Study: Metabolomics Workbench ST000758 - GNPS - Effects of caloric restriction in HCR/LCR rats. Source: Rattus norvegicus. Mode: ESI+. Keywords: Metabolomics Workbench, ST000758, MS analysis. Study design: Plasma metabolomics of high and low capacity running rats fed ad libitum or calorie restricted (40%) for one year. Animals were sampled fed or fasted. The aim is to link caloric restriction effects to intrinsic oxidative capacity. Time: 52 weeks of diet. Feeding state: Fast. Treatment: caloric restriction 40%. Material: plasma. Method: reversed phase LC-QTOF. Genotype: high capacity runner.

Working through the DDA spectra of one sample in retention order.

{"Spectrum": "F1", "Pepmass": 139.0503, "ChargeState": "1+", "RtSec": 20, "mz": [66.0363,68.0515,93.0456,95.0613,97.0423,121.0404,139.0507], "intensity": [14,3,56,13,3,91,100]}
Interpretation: [M+H]+ of Urocanic acid (C6H6N2O2); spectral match. O=C(O)C=Cc1cnc[nH]1 A positional isomer or stereoisomer could give the same spectrum.
Assigned peaks: 139.0507: C6H7N2O2+ (precursor) | 121.0404: C6H5N2O+ (H2O lost) | 95.0613: C5H7N2+ (CO2 lost) | 93.0456: C5H5N2+ (CH2O2 lost)

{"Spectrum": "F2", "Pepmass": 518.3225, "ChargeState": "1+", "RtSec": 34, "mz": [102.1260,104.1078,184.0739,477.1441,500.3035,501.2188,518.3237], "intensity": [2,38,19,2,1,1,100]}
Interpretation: LPC 18:3, C26H48NO7P, [M+H]+; lysophosphatidylcholine by its class-specific fragments. The chain is known only by its carbons and double bonds.
Assigned peaks: 518.3237: C26H49NO7P+ (precursor) | 184.0739: C5H15NO4P+ | 104.1078: C5H14NO+

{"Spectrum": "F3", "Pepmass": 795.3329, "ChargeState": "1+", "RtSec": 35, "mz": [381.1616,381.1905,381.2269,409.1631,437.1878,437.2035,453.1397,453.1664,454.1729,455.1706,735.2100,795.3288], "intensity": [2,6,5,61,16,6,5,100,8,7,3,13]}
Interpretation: Ion formula C44H52NaO12+; adduct and structure open. (p = 0.96).
Assigned peaks: 795.3288: C44H52NaO12+ (precursor) | 453.1664: C27H26NaO5+ | 437.2035: C19H33O11+ | 437.1878: C31H26NaO+

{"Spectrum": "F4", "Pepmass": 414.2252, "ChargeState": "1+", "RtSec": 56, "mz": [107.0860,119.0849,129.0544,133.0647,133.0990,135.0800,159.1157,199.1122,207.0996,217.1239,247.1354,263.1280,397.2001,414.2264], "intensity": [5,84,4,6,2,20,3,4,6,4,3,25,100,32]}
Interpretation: Ion formula C24H32NO5+; adduct and structure open. (p = 0.99).
Assigned peaks: 414.2264: C24H32NO5+ (precursor) | 397.2001: C24H29O5+ (NH3 lost) | 263.1280: C15H19O4+ | 199.1122: C14H15O+ | 135.0800: C9H11O+ | 133.0647: C9H9O+ | 119.0849: C9H11+ | 107.0860: C8H11+

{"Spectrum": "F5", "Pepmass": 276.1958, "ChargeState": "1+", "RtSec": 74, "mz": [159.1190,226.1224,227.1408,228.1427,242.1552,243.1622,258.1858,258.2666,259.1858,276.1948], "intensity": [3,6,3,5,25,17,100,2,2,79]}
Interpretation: Likely formula C17H25NO2 ([M+H]+, ion C17H26NO2+). (p = 0.91).
Assigned peaks: 276.1948: C17H26NO2+ (precursor) | 258.1858: C17H24NO+ (H2O lost) | 243.1622: C16H21NO+• | 242.1552: C16H20NO+ (CH6O lost)

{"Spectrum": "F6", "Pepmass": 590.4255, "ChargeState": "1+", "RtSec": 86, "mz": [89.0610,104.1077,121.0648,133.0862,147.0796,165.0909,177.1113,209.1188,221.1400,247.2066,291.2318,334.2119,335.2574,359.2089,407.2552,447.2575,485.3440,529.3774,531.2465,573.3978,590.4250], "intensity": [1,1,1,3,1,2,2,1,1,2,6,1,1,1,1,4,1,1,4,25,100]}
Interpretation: Likely formula C31H56O9 ([M+NH4]+, ion C31H60NO9+). Class: Phenol ethers. (p = 0.95).
Assigned peaks: 590.4250: C31H60NO9+ (precursor) | 573.3978: C31H57O9+ (NH3 lost) | 447.2575: C22H39O9+ | 291.2318: C19H31O2+ | 247.2066: C17H27O+ | 165.0909: C10H13O2+
Structure candidates for C31H56O9 [M+NH4]+, most likely first: CCCCCCCCCc1ccc(OCCOCCOCCOCCOCCOCCOCCOCCO)cc1 0.43 | CCCCCCC(C)(C)c1ccc(OCCOCCOCCOCCOCCOCCOCCOCCO)cc1 0.11 | CCCCC(CCCC)c1ccc(OCCOCCOCCOCCOCCOCCOCCOCCO)cc1 0.04 | CCC(C)CCC(CC)c1ccc(OCCOCCOCCOCCOCCOCCOCCOCCO)cc1 0.04 | not listed 0.38

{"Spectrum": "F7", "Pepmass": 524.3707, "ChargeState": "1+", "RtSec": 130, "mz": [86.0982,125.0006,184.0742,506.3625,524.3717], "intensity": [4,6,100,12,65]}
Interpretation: Ion formula C26H55NO7P+; adduct and structure open. (p = 1.00).
Assigned peaks: 524.3717: C26H55NO7P+ (precursor) | 506.3625: C26H53NO6P+ (H2O lost) | 184.0742: C5H15NO4P+ | 125.0006: C2H6O4P+

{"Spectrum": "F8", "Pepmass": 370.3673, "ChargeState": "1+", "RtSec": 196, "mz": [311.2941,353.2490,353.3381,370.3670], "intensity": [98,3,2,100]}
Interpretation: Ion formula C23H48NO2+; adduct and structure open. (p = 1.00).
Assigned peaks: 370.3670: C23H48NO2+ (precursor) | 311.2941: C20H39O2+ (C3H9N lost)

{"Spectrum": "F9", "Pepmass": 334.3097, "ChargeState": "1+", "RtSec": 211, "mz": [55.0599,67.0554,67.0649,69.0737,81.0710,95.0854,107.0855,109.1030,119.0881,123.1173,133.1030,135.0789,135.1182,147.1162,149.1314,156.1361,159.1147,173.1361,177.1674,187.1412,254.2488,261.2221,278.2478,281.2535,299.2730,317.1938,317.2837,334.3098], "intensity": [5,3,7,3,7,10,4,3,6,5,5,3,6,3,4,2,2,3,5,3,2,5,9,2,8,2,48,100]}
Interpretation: Ion formula C22H40NO+; adduct and structure open. (p = 0.99).
Assigned peaks: 334.3098: C22H40NO+ (precursor) | 317.2837: C22H37O+ (NH3 lost) | 299.2730: C22H35+ (H2O + NH3 lost) | 278.2478: C18H32NO+ (C4H8 lost) | 261.2221: C18H29O+ (C4H11N lost) | 254.2488: C16H32NO+ (C6H8 lost) | 147.1162: C11H15+ | 123.1173: C9H15+ | 107.0855: C8H11+ | 95.0854: C7H11+ | 81.0710: C6H9+

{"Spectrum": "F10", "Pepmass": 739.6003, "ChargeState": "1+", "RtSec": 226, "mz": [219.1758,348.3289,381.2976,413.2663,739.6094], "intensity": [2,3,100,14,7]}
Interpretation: Ion formula C42H84NaO8+; adduct and structure open. (p = 0.94).
Assigned peaks: 739.6094: C42H84NaO8+ (precursor) | 381.2976: C21H42NaO4+

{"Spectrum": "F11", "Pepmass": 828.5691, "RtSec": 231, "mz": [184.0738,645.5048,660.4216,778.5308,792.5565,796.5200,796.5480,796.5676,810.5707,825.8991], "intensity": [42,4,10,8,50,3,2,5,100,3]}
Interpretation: Unassigned.

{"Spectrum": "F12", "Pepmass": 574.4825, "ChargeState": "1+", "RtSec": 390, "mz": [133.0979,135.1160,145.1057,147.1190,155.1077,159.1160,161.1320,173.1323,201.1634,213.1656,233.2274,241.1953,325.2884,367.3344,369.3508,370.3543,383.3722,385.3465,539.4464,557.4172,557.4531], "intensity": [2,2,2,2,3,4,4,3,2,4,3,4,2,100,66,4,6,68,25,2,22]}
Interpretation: Likely formula C36H60O4 ([M+NH4]+, ion C36H64NO4+). Class: Steroids and steroid derivatives. (p = 0.92).
Assigned peaks: 539.4464: C36H59O3+ (H2O + NH3 lost) | 385.3465: C27H45O+ | 369.3508: C27H45+ | 367.3344: C27H43+ | 241.1953: C18H25+
Structure candidates for C36H60O4 [M+NH4]+, most likely first: CC(C)CCCC(C)C1CCC2C3CC=C4CC(OC(=O)CCCCCCCC(=O)O)CCC4(C)C3CCC12C 0.47 | CC(C)CCCC(C)C1CCC2C3CC=C4CC(O)(OCCCCCC(=O)CCC=O)CCC4(C)C3CCC12C 0.04 | COC(=O)CC(CC(C)C)C(=O)OC1CCC2(C)C(=CCC3C2CCC2(C)C(C(C)CCCC(C)C)CCC32)C1 0.03 | not listed 0.46

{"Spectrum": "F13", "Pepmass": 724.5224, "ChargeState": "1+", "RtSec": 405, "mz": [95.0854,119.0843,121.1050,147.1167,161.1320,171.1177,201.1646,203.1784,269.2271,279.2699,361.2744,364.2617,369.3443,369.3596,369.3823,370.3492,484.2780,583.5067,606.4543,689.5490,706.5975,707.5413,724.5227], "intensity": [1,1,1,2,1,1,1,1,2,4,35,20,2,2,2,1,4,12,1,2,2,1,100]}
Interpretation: Tentative: PE O-36:5 (C41H74NO7P, [M+H]+). Sum composition; the individual chains are not resolved. (ether phosphatidylethanolamine).
Assigned peaks: 724.5227: C41H75NO7P+ (precursor) | 583.5067: C39H67O3+ | 364.2617: C18H39NO4P+ | 361.2744: C23H37O3+ | 279.2699: C19H35O+ | 269.2271: C20H29+ | 201.1646: C15H21+ | 171.1177: C13H15+ | 161.1320: C12H17+ | 147.1167: C11H15+ | 95.0854: C7H11+

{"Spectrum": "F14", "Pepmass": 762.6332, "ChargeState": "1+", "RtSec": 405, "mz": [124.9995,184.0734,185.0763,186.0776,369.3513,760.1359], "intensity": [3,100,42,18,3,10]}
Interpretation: Level 3: PC O-35:0 | C43H88NO7P | [M+H]+. Only the total of carbons and double bonds is known.
Assigned peaks: 184.0734: C5H15NO4P+

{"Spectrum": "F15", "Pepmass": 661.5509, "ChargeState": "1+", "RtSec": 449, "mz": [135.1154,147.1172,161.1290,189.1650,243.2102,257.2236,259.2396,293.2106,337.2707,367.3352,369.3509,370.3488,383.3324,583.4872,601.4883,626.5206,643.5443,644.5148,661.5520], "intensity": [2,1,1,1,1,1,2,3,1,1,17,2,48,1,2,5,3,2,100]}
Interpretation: Level 4: C40H72N2O5 | [M+H]+.
Assigned peaks: 661.5520: C40H73N2O5+ (precursor) | 643.5443: C40H71N2O4+ (H2O lost) | 383.3324: C27H43O+ | 370.3488: C26H44N+ | 369.3509: C27H45+ | 293.2106: C18H29O3+

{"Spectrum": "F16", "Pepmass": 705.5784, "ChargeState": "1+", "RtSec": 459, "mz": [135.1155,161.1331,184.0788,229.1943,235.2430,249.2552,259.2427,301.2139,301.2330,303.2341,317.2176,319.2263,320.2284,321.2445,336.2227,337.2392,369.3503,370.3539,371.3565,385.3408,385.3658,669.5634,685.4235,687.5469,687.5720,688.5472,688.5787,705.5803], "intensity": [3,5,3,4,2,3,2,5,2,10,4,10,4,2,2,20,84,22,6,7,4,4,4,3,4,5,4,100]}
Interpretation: Ion formula C47H77O4+; adduct and structure open. (p = 0.95).
Assigned peaks: 705.5803: C47H77O4+ (precursor) | 687.5720: C47H75O3+ (H2O lost) | 669.5634: C47H73O2+ (2 H2O lost) | 369.3503: C27H45+ | 337.2392: C20H33O4+ | 319.2263: C20H31O3+ | 303.2341: C20H31O2+ | 229.1943: C17H25+ | 161.1331: C12H17+

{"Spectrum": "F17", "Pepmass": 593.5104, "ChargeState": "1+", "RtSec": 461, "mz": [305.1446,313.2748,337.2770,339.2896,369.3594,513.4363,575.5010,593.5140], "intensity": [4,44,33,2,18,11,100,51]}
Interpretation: Likely formula C37H68O5 ([M+H]+, ion C37H69O5+). (p = 0.98).
Assigned peaks: 593.5140: C37H69O5+ (precursor) | 575.5010: C37H67O4+ (H2O lost) | 313.2748: C19H37O3+

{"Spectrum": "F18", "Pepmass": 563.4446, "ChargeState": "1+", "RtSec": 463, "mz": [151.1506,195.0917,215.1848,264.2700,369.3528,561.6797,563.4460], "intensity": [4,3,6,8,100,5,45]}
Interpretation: Ion formula C38H59O3+; adduct and structure open. Another ion of the same compound would help confirm this. (p = 0.91).
Assigned peaks: 563.4460: C38H59O3+ (precursor) | 369.3528: C27H45+

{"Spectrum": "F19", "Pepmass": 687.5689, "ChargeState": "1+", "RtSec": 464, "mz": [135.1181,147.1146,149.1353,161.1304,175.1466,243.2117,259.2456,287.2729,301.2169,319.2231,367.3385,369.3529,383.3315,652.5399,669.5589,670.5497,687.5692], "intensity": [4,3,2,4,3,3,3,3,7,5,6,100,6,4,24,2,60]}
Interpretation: Likely formula C47H74O3 ([M+H]+, ion C47H75O3+). Class: Steroids and steroid derivatives. (p = 0.91).
Assigned peaks: 687.5692: C47H75O3+ (precursor) | 669.5589: C47H73O2+ (H2O lost) | 383.3315: C27H43O+ | 369.3529: C27H45+ | 367.3385: C27H43+ | 301.2169: C20H29O2+

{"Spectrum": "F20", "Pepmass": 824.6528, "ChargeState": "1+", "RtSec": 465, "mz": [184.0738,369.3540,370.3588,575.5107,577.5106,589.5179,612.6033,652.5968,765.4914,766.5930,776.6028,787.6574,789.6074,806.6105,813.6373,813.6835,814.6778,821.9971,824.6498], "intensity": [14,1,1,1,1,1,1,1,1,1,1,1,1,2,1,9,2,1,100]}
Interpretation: [M+H]+ of PC O-40:4, C48H90NO7P (rule-based lipid annotation).
Assigned peaks: 824.6498: C48H91NO7P+ (precursor) | 589.5179: C38H69O4+ | 369.3540: C27H45+ | 184.0738: C5H15NO4P+

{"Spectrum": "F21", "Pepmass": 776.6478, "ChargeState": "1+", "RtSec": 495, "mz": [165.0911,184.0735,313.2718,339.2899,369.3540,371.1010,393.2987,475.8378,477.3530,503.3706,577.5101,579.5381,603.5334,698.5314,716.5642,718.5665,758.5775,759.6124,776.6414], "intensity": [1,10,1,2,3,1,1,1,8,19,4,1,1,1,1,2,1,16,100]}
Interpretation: Level 3: PC O-36:0 | C44H90NO7P | [M+H]+. Only the total of carbons and double bonds is known.
Assigned peaks: 579.5381: C37H71O4+ | 393.2987: C24H41O4+ | 369.3540: C27H45+ | 339.2899: C21H39O3+ | 184.0735: C5H15NO4P+ | 165.0911: C10H13O2+

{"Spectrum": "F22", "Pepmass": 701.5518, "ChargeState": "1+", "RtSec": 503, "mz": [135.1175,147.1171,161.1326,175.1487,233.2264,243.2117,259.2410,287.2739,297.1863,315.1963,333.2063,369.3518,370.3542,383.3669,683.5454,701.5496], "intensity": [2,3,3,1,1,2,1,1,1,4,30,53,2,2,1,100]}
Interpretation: Ion formula C47H73O4+; adduct and structure open. Class: Steroids and steroid derivatives. (p = 0.91).
Assigned peaks: 701.5496: C47H73O4+ (precursor) | 369.3518: C27H45+ | 333.2063: C20H29O4+ | 315.1963: C20H27O3+ | 161.1326: C12H17+ | 147.1171: C11H15+
